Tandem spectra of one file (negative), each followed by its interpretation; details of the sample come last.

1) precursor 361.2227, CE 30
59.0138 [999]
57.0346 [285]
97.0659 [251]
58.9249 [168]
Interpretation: Fragment formulas: 97.0659 C6H9O-, 59.0138 C2H3O2-, 57.0346 C3H5O-. Ion formula C18H33O7-; adduct and structure open. Confidence 0.97. It comes off at 7.6 min.

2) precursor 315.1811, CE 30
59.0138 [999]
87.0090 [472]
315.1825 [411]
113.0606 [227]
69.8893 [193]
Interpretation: Fragments: 113.0606 C6H9O2-, 87.0090 C3H3O3-, 59.0138 C2H3O2-. Ion formula C16H27O6-; adduct and structure open. Confidence 0.99. It comes off at 7.6 min.

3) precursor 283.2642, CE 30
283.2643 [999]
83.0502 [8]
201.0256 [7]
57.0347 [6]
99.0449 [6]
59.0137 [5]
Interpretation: Fragments: 99.0449 C5H7O2-, 83.0502 C5H7O-, 59.0137 C2H3O2-, 57.0347 C3H5O-. Ion formula C18H35O2-; adduct and structure open. Likely class: Fatty Acyls. Possibly formed in the source. Confidence 0.99. It comes off at 7.6 min.

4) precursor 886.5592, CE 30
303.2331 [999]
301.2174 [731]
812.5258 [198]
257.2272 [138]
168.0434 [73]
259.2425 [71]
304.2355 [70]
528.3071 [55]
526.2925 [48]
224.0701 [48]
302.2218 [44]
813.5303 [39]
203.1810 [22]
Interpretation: Level 3: PC 20:4_20:5 | C48H78NO8P | [M+CH3COO]-. It comes off at 7.6 min.

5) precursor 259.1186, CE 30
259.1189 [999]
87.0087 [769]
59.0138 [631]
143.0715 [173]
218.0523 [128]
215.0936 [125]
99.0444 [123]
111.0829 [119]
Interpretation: Assigned ions: 87.0087 C3H3O3-, 59.0138 C2H3O2-. Ion formula C12H19O6-; adduct and structure open. Confidence 1.00. It comes off at 7.6 min.

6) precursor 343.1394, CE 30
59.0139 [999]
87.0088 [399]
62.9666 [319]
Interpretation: Fragment formulas: 87.0088 C3H3O3-, 59.0139 C2H3O2-. Ion formula C16H23O8-; adduct and structure open. Confidence 0.90. It comes off at 7.6 min.

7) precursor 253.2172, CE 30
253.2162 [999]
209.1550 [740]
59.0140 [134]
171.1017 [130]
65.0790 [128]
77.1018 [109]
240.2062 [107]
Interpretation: Main product ions: 209.1550 C13H21O2-, 59.0140 C2H3O2-. Ion formula C16H29O2-; adduct and structure open. Possibly formed in the source. Confidence 1.00. It comes off at 7.6 min.

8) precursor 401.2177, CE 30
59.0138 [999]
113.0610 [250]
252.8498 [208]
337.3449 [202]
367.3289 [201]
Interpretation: Assigned ions: 113.0610 C6H9O2-, 59.0138 C2H3O2-. Ion formula C20H33O8-; adduct and structure open. Confidence 0.94. It comes off at 7.6 min.

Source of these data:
Species: Caenorhabditis elegans
Mass spectrometer: Thermo Orbitrap ID-X Tribrid
Preparation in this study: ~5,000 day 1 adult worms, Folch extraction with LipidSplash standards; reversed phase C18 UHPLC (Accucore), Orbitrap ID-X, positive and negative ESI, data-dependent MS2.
Genotype: osm-8(dr170) mutant
Method: negative mode lipidomics, C18
Medium: NGM plates with OP50, 51 mM NaCl
Time: day 1 adult
Material: whole worms (day 1 adults)
Title: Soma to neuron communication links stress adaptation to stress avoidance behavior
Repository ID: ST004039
